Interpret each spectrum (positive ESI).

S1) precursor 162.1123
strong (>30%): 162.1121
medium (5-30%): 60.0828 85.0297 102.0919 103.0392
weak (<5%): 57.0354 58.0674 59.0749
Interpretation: The ion is C7H16NO3+. Class: Organonitrogen compounds. Retention 22 s.
Fragment ions: m/z 85.0297 C4H5O2+ (loss of C3H11NO) | m/z 102.0919 C5H12NO+ (loss of C2H4O2) | m/z 103.0392 C4H7O3+ (loss of C3H9N) | m/z 162.1121 C7H16NO3+ (precursor)

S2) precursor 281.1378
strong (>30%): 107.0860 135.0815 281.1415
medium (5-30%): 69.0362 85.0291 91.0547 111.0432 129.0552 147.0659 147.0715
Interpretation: The ion is C15H21O5+. Retention 38 s.
Fragment ions: m/z 85.0291 C4H5O2+ | m/z 91.0547 C7H7+ | m/z 107.0860 C8H11+ | m/z 129.0552 C6H9O3+ | m/z 135.0815 C9H11O+ | m/z 147.0659 C6H11O4+ | m/z 281.1415 C15H21O5+ (precursor)
Candidates for C15H22O6 [M+H-H2O]+, with the chance of each: Cc1ccc(C2OC(CO)C(O)C(C(O)CO)O2)cc1C: 27% | Cc1ccc(C2OCC(O)C(C(O)C(O)CO)O2)cc1C: 9% | Cc1ccc(C2OCC(O)C(C(O)C(O)CO)O2)c(C)c1: 7% | none of these: 57%

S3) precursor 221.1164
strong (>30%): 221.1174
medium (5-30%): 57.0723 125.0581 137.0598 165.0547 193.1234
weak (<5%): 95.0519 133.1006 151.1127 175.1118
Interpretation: The ion is C13H17O3+. Retention 50 s.
Fragment ions: m/z 133.1006 C10H13+ (loss of C3H4O3) | m/z 137.0598 C8H9O2+ (loss of C5H8O) | m/z 151.1127 C10H15O+ (loss of C3H2O2) | m/z 165.0547 C9H9O3+ (loss of C4H8) | m/z 175.1118 C12H15O+ (loss of CH2O2) | m/z 193.1234 C12H17O2+ (loss of CO) | m/z 221.1174 C13H17O3+ (precursor)

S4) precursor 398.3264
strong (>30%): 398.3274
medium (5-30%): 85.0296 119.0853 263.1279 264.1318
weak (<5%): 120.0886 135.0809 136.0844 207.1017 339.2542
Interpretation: Lipid: CAR 16:1 (C23H43NO4, [M+H]+). Double-bond position and branching are not determined. Retention 69 s.
Fragment ions: m/z 85.0296 C4H5O2+ | m/z 119.0853 C9H11+ | m/z 135.0809 C9H11O+ | m/z 207.1017 C12H15O3+ | m/z 339.2542 C20H35O4+ (loss of C3H9N) | m/z 398.3274 C23H44NO4+ (precursor)

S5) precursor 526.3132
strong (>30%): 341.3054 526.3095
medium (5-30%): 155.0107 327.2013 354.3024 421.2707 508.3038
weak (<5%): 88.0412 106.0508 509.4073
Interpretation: C24H48NO9P, [M+H]+: LPS 18:0 or an isomer (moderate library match). (lysophosphatidylserine). Retention 105 s.
Fragment ions: m/z 106.0508 C3H8NO3+ | m/z 155.0107 C3H8O5P+ | m/z 341.3054 C21H41O3+ | m/z 354.3024 C21H40NO3+ | m/z 421.2707 C21H42O6P+ | m/z 526.3095 C24H49NO9P+ (precursor)

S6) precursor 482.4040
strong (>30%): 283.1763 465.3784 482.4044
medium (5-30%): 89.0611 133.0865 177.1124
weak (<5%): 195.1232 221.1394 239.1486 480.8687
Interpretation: C25H56NO7+; most likely C25H52O7 as [M+NH4]+. No structure assigned. Class: Organooxygen compounds. Retention 125 s.
Fragment ions: m/z 239.1486 C10H23O6+ | m/z 283.1763 C12H27O7+ | m/z 465.3784 C25H53O7+ (loss of NH3) | m/z 482.4044 C25H56NO7+ (precursor)
Candidates for C25H52O7 [M+NH4]+, with the chance of each: CCCCCCCCCCCCCOCCOCCOCCOCCOCCOCCO: 20% | CCCCCCCCCCCC(C)OCCOCCOCCOCCOCCOCCO (in silico): 10% | none of these: 70%

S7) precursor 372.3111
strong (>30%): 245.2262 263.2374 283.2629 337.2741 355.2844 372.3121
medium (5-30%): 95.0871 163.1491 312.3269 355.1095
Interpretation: The ion is C21H42NO4+. Class: Fatty Acyls. Retention 143 s.
Fragment ions: m/z 163.1491 C12H19+ | m/z 245.2262 C18H29+ | m/z 263.2374 C18H31O+ | m/z 283.2629 C18H35O2+ (loss of C3H7NO2) | m/z 337.2741 C21H37O3+ (loss of H2O + NH3) | m/z 355.2844 C21H39O4+ (loss of NH3) | m/z 372.3121 C21H42NO4+ (precursor)

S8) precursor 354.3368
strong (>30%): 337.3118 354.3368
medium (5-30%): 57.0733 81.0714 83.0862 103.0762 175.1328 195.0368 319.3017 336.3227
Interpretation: The ion is C22H44NO2+. Retention 155 s.
Fragment ions: m/z 83.0862 C6H11+ | m/z 103.0762 C5H11O2+ | m/z 319.3017 C22H39O+ (loss of H2O + NH3) | m/z 337.3118 C22H41O2+ (loss of NH3) | m/z 354.3368 C22H44NO2+ (precursor)

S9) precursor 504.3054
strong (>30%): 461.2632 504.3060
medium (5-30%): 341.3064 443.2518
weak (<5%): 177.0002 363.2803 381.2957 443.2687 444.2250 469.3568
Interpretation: Lipid LPE 18:0 (C23H48NO7P, [M+Na]+), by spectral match. The spectrum gives chain length, not branching or attachment site. Compound class: lysophosphatidylethanolamine. Retention 156 s.
Fragment ions: m/z 341.3064 C21H41O3+ | m/z 443.2518 C21H41NaO6P+ (loss of C2H7NO) | m/z 461.2632 C21H43NaO7P+ (loss of C2H5N) | m/z 504.3060 C23H48NNaO7P+ (precursor)

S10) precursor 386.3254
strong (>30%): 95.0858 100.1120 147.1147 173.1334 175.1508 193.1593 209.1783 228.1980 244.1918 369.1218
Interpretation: The ion is C22H44NO4+. Another ion of the same compound would help confirm this. Retention 189 s.
Fragment ions: m/z 95.0858 C7H11+ | m/z 100.1120 C6H14N+ | m/z 173.1334 C13H17+ | m/z 193.1593 C13H21O+ | m/z 228.1980 C13H26NO2+ | m/z 244.1918 C13H26NO3+

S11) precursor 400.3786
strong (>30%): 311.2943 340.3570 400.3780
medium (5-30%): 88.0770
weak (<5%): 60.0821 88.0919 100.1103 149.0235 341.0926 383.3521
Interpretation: The ion is C24H50NO3+. Retention 199 s.
Fragment ions: m/z 88.0770 C4H10NO+ | m/z 311.2943 C20H39O2+ (loss of C4H11NO) | m/z 340.3570 C22H46NO+ (loss of C2H4O2) | m/z 400.3780 C24H50NO3+ (precursor)

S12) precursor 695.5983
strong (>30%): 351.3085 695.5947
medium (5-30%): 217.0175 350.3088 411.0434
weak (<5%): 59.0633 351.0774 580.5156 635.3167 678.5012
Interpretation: Not annotated. Retention 199 s.

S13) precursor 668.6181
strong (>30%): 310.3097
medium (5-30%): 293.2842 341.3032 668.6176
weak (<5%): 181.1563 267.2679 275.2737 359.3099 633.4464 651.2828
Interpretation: The ion is C41H82NO5+. Retention 223 s.
Fragment ions: m/z 293.2842 C20H37O+ | m/z 310.3097 C20H40NO+ | m/z 668.6176 C41H82NO5+ (precursor)

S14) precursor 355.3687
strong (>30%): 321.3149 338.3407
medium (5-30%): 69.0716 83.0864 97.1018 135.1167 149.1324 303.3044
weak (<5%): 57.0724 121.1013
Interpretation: Tentative composition C22H47N2O+. Retention 273 s.
Fragment ions: m/z 83.0864 C6H11+ | m/z 97.1018 C7H13+ | m/z 121.1013 C9H13+ | m/z 135.1167 C10H15+ | m/z 149.1324 C11H17+ | m/z 338.3407 C22H44NO+ (loss of NH3)

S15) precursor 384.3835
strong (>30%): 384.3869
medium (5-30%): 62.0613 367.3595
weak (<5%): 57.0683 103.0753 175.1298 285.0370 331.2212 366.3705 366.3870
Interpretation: Fragments are those of a N-acylethanolamine. Mass fits NAE 22:0, C24H49NO2, as [M+H]+. Retention 316 s.
Fragment ions: m/z 103.0753 C5H11O2+ | m/z 367.3595 C24H47O2+ (loss of NH3) | m/z 384.3869 C24H50NO2+ (precursor)

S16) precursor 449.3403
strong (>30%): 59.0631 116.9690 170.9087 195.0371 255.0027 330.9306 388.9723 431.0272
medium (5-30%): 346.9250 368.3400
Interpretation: Unassigned. Retention 334 s.

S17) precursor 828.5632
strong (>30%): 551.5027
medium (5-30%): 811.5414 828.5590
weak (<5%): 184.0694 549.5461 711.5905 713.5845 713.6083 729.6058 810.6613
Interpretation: Level 3: PI 32:0 | C41H79O13P | [M+NH4]+. Retention 336 s.
Fragment ions: m/z 551.5027 C35H67O4+ | m/z 828.5590 C41H83NO13P+ (precursor)

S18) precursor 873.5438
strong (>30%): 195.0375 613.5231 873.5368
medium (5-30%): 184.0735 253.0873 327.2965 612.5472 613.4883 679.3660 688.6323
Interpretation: [M+H]+ of PI 37:4, C46H81O13P. Retention 336 s.
Fragment ions: m/z 184.0735 C9H12O4+• | m/z 253.0873 C16H13O3+ | m/z 613.5231 C40H69O4+

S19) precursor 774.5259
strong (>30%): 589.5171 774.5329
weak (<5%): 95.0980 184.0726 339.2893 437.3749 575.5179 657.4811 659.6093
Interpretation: [M+H]+ of PS 35:2, C41H76NO10P (rule-based lipid annotation). Retention 338 s.
Fragment ions: m/z 589.5171 C38H69O4+ | m/z 774.5329 C41H77NO10P+ (precursor)

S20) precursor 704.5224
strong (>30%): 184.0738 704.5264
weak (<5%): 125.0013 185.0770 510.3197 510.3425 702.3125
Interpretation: [M+H]+ of PC 30:1, C38H74NO8P (rule-based lipid annotation). Retention 353 s.
Fragment ions: m/z 184.0738 C5H15NO4P+ | m/z 704.5264 C38H75NO8P+ (precursor)

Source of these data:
Source: Mus musculus
Genotype: ob/+ heterozygote
Method: QTOF positive mode
Time: 36 weeks of age
Material: sciatic nerve
Treatment: control diet
Strain: BTBR
Title: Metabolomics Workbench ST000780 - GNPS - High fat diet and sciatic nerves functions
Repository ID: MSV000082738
